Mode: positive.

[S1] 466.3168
337.255	100	C24H33O+
412.285	92
209.135	33	C16H17+
413.289	31
319.246	30	C24H31+
199.151	29	C15H19+
338.258	27
213.164	27	C16H21+
227.145	27	C16H19O+
430.295	19	C26H40NO4+
157.102	16	C12H13+
229.158	16
159.120	16
212.152	16
227.180	16	C17H23+
147.120	15
228.147	15
185.134	14	C14H17+
211.149	13	C16H19+
131.087	13	C10H11+
171.118	12	C13H15+
175.150	12	C13H19+
161.134	12	C12H17+
135.119	12	C10H15+
201.164	11	C15H21+
119.088	11	C9H11+
355.261	11
187.148	10
Identity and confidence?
Formula C26H43NO6, ion [M+H]+. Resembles glycocholic acid (CC(CCC(=O)NCC(=O)O)C1CCC2C3C(O)CC4CC(O)CCC4(C)C3CC(O)C12C) but not peak for peak; possibly an isomer. Could also be glycohyocholic acid (CC(CCC(=O)NCC(=O)O)C1CCC2C3C(O)C(O)C4CC(O)CCC4(C)C3CCC12C). RT 254 s.

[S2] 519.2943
199.022	100	C6H8NaO6+
519.292	54	C27H44NaO8+ (precursor)
217.032	21	C6H10NaO7+
285.261	12	C21H33+
181.011	10	C6H6NaO5+
163.001	10	C6H4NaO4+
200.026	6
189.166	5	C14H21+
95.087	4
175.150	4	C13H19+
157.011	4	C4H6NaO5+
203.183	3
135.118	3	C10H15+
149.135	2
361.271	2
259.244	2
501.280	2
98.979	2
109.102	2
Which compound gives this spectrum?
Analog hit: a known compound | CC(CC(=O)O)C1CCC2C3C(O)CC4CC(OC5OC(C(=O)O)C(O)C(O)C5O)CCC4(C)C3CCC12C | [M+Na]+ | delta -58.0055 | -C2H2O2. Formula C27H44O8, [M+Na]+. The formula is firmer than the structure. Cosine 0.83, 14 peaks. RT 306 s.

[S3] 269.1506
130.051	100	C5H8NO3+
95.087	90	C7H11+
84.045	62	C4H6NO+
123.081	30	C8H11O+
140.108	17	C8H14NO+
147.076	15
81.070	14
129.066	14	C5H9N2O2+
151.041	9
83.062	9	C4H7N2+
93.073	6
85.029	6	C4H5O2+
96.090	5
101.072	4	C4H9N2O+
Annotation?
Level 3: related to the [M+H]+ ion of a known compound, CCCC=CC(=O)NC(CCC(N)=O)C(=O)O, with +C2H2 (+26.0157 Da). That gives C13H20N2O4 ([M+H]+). Reads as C2H2 more (two carbons and a double bond). The formula is firmer than the structure. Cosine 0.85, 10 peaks. RT 192 s.

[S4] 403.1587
227.127	100	C10H20NaO4+
403.158	13	C16H28NaO10+ (precursor)
228.128	12
199.024	5
99.083	4	C6H11O+
Best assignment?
Composition C16H28NaO10+; not identified further. RT 196 s.

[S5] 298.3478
298.347	100	C20H44N+ (precursor)
186.222	51	C12H28N+
102.129	8	C6H16N+
71.086	5	C5H11+
Best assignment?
Composition C20H44N+; not identified further. RT 395 s.

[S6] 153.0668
153.067	100
108.045	54	C6H6NO+
110.062	43	C6H8NO+
136.041	31	C7H6NO2+
92.051	17	C6H6N+
126.056	13	C6H8NO2+
80.051	9	C5H6N+
78.034	9	C5H4N+
122.025	7	C6H4NO2+
109.050	5
135.056	5	C7H7N2O+
84.045	3	C4H6NO+
94.030	2
95.036	2
83.062	2
151.061	2
96.045	1
93.053	1
79.017	1
111.063	1
95.015	1
67.042	1
81.057	1
138.103	1
Best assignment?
Composition C7H9N2O2+; not identified further. RT 22 s.

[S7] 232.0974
91.055	100	C7H7+
158.098	85	C11H12N+
186.092	71	C12H12NO+
118.066	7	C8H8N+
143.076	6
187.101	4
159.099	4
92.060	4
98.976	4
105.073	4
Best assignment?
Likely formula C13H13NO3 ([M+H]+, ion C13H14NO3+). RT 214 s.
Ranked candidates for C13H13NO3 [M+H]+: 0.09 O=C(O)C(Cc1ccccc1)N1CC=CC1=O (in silico); 0.04 O=C(O)C1CCC(=O)N1C=Cc1ccccc1 (in silico); 0.04 1-benzyl-3-oxa-8-azabicyclo[3.2.1]octane-2,4-dione, O=C1OC(=O)C2(Cc3ccccc3)CCC1N2; 0.83 not listed

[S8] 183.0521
148.040	100
126.030	39	C4H4N3O2+
167.044	37
155.058	36	C5H7N4O2+
183.052	26	C6H7N4O3+ (precursor)
166.050	22
165.040	20
152.011	17
150.057	13
96.020	11	C3H2N3O+
120.045	10
140.046	10	C5H6N3O2+
94.067	7
98.035	7	C3H4N3O+
156.059	6
137.046	6	C5H5N4O+
108.042	6
69.009	5	C2HN2O+
112.054	5
135.057	5
97.027	5
124.015	5	C4H2N3O2+
138.056	5
92.050	5
110.061	5
149.042	4
136.080	4
124.044	4
What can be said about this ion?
Likely formula C6H6N4O3 ([M+H]+, ion C6H7N4O3+). RT 25 s.
Ranked candidates for C6H6N4O3 [M+H]+: 0.47 1-methyluric acid, Cn1c(=O)[nH]c2[nH]c(=O)[nH]c2c1=O; 0.13 CN1C(=O)NC(=N)C(=NC=O)C1=O; 0.05 2-methoxy-7,9-dihydro-1H-purine-6,8-dione, COc1nc2[nH]c(=O)[nH]c2c(=O)[nH]1; 0.35 not listed

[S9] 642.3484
412.285	100
337.253	47	C24H33O+
430.295	28
413.289	28
319.243	24	C24H31+
338.256	14
227.144	11	C16H19O+
431.299	9
209.133	7	C16H17+
320.246	6
213.165	6	C16H21+
159.118	5	C12H15+
158.083	5	C7H12NO3+
414.292	5
199.151	5	C15H19+
355.264	4	C24H35O2+
227.182	4
448.307	4
223.149	4
544.327	3
225.164	3
332.224	3
211.148	2
161.133	2
228.149	2
255.176	2
Identity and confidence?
Composition C32H52NO12+; not identified further. RT 230 s.

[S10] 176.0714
130.066	100	C9H8N+
103.055	17	C8H7+
131.069	12
128.050	4	C9H6N+
104.058	4
Annotation?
Likely formula C10H9NO2 ([M+H]+, ion C10H10NO2+). Class: Indoles and derivatives. RT 175 s.
Ranked candidates for C10H9NO2 [M+H]+: 0.38 Indole-3-acetic acid, O=C(O)Cc1c[nH]c2ccccc12; 0.62 not listed

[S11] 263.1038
158.061	100	C10H8NO+
157.077	96	C10H9N2+
130.066	83	C9H8N+
175.088	77	C10H11N2O+
132.046	36
159.064	8
85.029	6
221.094	5
133.052	4
98.987	4
120.083	4
204.067	4	C11H10NO3+
131.070	4
203.081	4
176.090	4
199.088	3
144.994	2
103.056	2	C8H7+
Which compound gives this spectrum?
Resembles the [M+H]+ spectrum of a known compound (CC(=O)NC(Cc1c[nH]c2ccccc(=O)c12)C(=O)O, m/z 275.1026); the precursor differs by -C. Formula C13H14N2O4, [M+H]+. The formula is firmer than the structure. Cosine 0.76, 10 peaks. RT 142 s.

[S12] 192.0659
146.061	100	C9H8NO+
128.051	69	C9H6N+
132.046	20	C8H6NO+ from *C1C(O)=Nc2ccccc21
135.046	12
129.057	10
118.067	10	C8H8N+
107.048	8
147.064	5
104.050	5	C7H6N+
Which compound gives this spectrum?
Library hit: (2-oxo-2,3-dihydro-1H-indol-3-yl)acetic acid; C10H9NO3; [M+H]+; O=C(O)CC1C(O)=Nc2ccccc21. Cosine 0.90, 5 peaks. RT 160 s.

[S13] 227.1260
114.067	100	C4H8N3O+
142.087	26
70.066	7	C4H8N+
115.070	5
86.073	4
Identity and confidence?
Composition C8H15N6O2+; not identified further. RT 15 s.

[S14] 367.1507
230.082	100	C13H12NO3+
156.081	87	C11H10N+
184.077	68	C12H10NO+
144.082	65	C10H10N+
170.061	58	C11H8NO+
202.087	48	C12H12NO2+
182.061	41	C12H8NO+
160.077	40	C10H10NO+
188.073	33	C11H10NO2+
130.067	32	C9H8N+
168.082	30	C12H10N+
229.098	27	C13H13N2O2+
212.071	25
157.086	24
332.114	24	C17H18NO6+
258.113	18	C15H16NO3+
158.098	16	C11H12N+
231.087	16
154.066	15	C11H8N+
247.108	14	C13H15N2O3+
200.072	14	C12H10NO2+
180.080	14
183.067	13
172.074	13
132.082	13	C9H10N+
145.087	11
254.082	11	C15H12NO3+
228.067	10
What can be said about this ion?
C17H23N2O7+ fits the precursor and fragments; [M+H]+ of C17H22N2O7. Structure not assigned. RT 29 s.

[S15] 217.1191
84.045	100	C4H6NO+
130.051	97	C5H8NO3+
112.076	75	C6H10NO+
158.082	69	C7H12NO3+
129.103	31	C6H13N2O+
85.029	18	C4H5O2+
111.091	10	C6H11N2+
84.084	6
113.078	6
157.097	5	C7H13N2O2+
102.055	5	C4H8NO2+
85.048	5
156.069	5
144.103	4	C7H14NO2+
98.060	4	C5H8NO+
88.042	3
159.088	3
171.112	3
138.091	3
160.088	3
Identity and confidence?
Likely formula C9H16N2O4 ([M+H]+, ion C9H17N2O4+). RT 26 s.
Ranked candidates for C9H16N2O4 [M+H]+: 0.21 N-acetyltheanine, CCNC(=O)CCC(NC(C)=O)C(=O)O; 0.79 not listed

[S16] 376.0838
296.127	100	C16H19NNaO3+
211.038	34	C11H8NaO3+
297.132	13
82.948	5
107.087	4	C8H11+
145.103	4	C11H13+
What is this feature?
Likely formula C16H19NO6S ([M+Na]+, ion C16H19NNaO6S+). This ion alone may not settle the call. RT 252 s.

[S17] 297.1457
134.097	100	C9H12N+
192.103	36	C11H14NO2+
197.128	16
146.099	9	C10H12N+
174.093	6	C11H12NO+
130.089	5
135.100	5
209.129	5	C11H17N2O2+
239.139	5	C12H19N2O3+
251.138	4
173.111	4
210.134	4
145.050	3
191.119	3
80.049	3
126.058	3
163.103	2
255.134	2
180.102	2
193.104	2
148.114	2
162.093	2
123.118	2
Best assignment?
Likely formula C14H20N2O5 ([M+H]+, ion C14H21N2O5+). Class: Carboxylic acids and derivatives. RT 184 s.
Ranked candidates for C14H20N2O5 [M+H]+: 0.11 CC(=O)NC(CCCCn1cccc1C(=O)CO)C(=O)O (in silico); 0.03 CC(=O)NC(CCCCn1c(C=O)ccc1CO)C(=O)O (in silico); 0.86 not listed

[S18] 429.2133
177.128	100	C12H17O+
235.170	93	C15H23O2+
217.159	25	C15H21O+
178.132	19
236.173	16
113.024	13	C5H5O3+
141.018	8	C6H5O4+
159.030	8	C6H7O5+
111.082	7	C7H11O+
253.181	6	C15H25O3+
147.081	5	C10H11O+
147.119	5
157.102	5	C12H13+
199.148	5
175.148	4
165.093	4	C10H13O2+
189.163	4
131.037	4
205.159	4
161.096	4
218.162	3
133.102	3
85.030	3
137.098	3
121.066	3
119.087	3
159.117	3
145.100	3
Best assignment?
Likely formula C21H32O9 ([M+H]+, ion C21H33O9+). RT 194 s.

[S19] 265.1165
175.088	100	C10H11N2O+
157.077	84	C10H9N2+
158.062	76	C10H8NO+
130.066	66	C9H8N+
132.045	32	C8H6NO+
163.007	21
176.092	13
85.029	13	C4H5O2+
147.985	12
159.065	10
221.093	10
105.035	9	C7H5O+
144.996	9
165.992	8
184.005	7
120.082	6	C8H10N+
204.072	6
165.023	5
181.017	5
147.013	5
183.041	5
147.089	4
203.086	4
Which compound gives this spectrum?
Composition C11H18N2NaO4+; not identified further. This ion alone may not settle the call. RT 139 s.

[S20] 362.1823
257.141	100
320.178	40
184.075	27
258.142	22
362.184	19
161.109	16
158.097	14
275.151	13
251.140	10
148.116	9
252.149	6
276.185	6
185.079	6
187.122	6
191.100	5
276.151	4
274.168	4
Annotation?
Unknown. RT 171 s.

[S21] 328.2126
139.113	100	C9H15O+
167.107	99	C10H15O2+
328.212	33	C17H30NO5+ (precursor)
85.030	30	C4H5O2+
107.087	14	C8H11+
144.103	12	C7H14NO2+
149.096	12	C10H13O+
168.110	12
157.051	10	C7H9O4+
121.102	10	C9H13+
269.139	9	C14H21O5+
140.115	7
165.020	6	C8H5O4+
97.102	5	C7H13+
111.118	5	C8H15+
123.081	5	C8H11O+
79.055	4	C6H7+
93.068	4
147.120	4
105.069	4
95.086	4
125.095	4
247.095	4
81.070	3
193.013	3
123.007	3
69.072	3
221.083	3
Which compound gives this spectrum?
Composition C17H30NO5+; not identified further. RT 201 s.

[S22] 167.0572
124.051	100	C5H6N3O+
167.057	35	C6H7N4O2+ (precursor)
149.047	35	C6H5N4O+
150.031	11	C6H4N3O2+
96.056	11	C4H6N3+
135.030	7	C5H3N4O+
110.037	7
125.053	6
94.041	5	C4H4N3+
121.053	5	C5H5N4+
123.067	4	C5H7N4+
85.061	4
142.060	3
82.040	3
151.043	2
126.033	2
148.037	2
97.039	2
Annotation?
Likely formula C6H6N4O2 ([M+H]+, ion C6H7N4O2+). RT 26 s.
Ranked candidates for C6H6N4O2 [M+H]+: 0.12 7-methylxanthine, Cn1cnc2nc(O)nc(O)c21; 0.05 Cn1c(O)nc(O)c2ncnc1-2 (in silico); 0.83 not listed

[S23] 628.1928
355.069	100	C15H15O10+
223.065	44
285.012	42	C7H9O12+
299.061	39
356.069	31	C7H18NO15+
359.029	29	C13H11O12+
357.069	26	C11H17O13+
225.046	22
281.052	20	C9H13O10+
371.101	19	C16H19O10+
266.999	15	C7H7O11+
73.048	14
300.065	11
429.087	11	C14H21O15+
286.012	10
372.099	9
341.016	9	C13H9O11+
149.046	8	C5H9O5+
282.051	8
301.063	7
297.083	6	C10H17O10+
207.034	6
360.033	6
226.043	5
224.063	5
269.993	5
625.028	5
373.078	5	C15H17O11+
Best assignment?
Level 4: C27H34NO16+. RT 546 s.

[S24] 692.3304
462.268	100
337.253	42	C24H33O+
463.274	24
319.243	21	C24H31+
126.024	20	C2H8NO3S+
451.153	17	C15H31O13S+
445.137	16	C19H25O12+
480.279	13
464.271	13
227.150	10	C13H23OS+
275.125	10
338.260	10
498.284	7
269.108	6	C10H21O6S+
159.118	6	C12H15+
208.062	6	C10H10NO4+
161.133	6	C12H17+
209.133	5	C16H17+
287.122	5
253.143	5
225.166	5	C17H21+
355.267	5
463.156	5
228.150	4
185.131	4
481.284	4
What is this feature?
Likely formula C32H53NO13S ([M+H]+, ion C32H54NO13S+). Class: Steroids and steroid derivatives. RT 218 s.
Ranked candidates for C32H53NO13S [M+H]+: 0.17 CC(CCC(=O)NCCS(=O)(=O)O)C1CCC2C3C(O)CC4CC(OC5OC(C(=O)O)C(O)C(O)C5O)CCC4(C)C3CC(O)C12C (in silico); 0.83 not listed

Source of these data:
Species: Homo sapiens
Instrument: maXis
Preparation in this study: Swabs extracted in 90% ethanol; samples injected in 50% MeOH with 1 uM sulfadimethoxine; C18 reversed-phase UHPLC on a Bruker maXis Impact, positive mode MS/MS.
Sample: clinical group: pregnant; method: C18 RP-UHPLC, positive, Bruker maXis Impact; treatment: before probiotic supplement; material: urine
Study: Seed - Probiotic Supplement During Pregnancy
Repository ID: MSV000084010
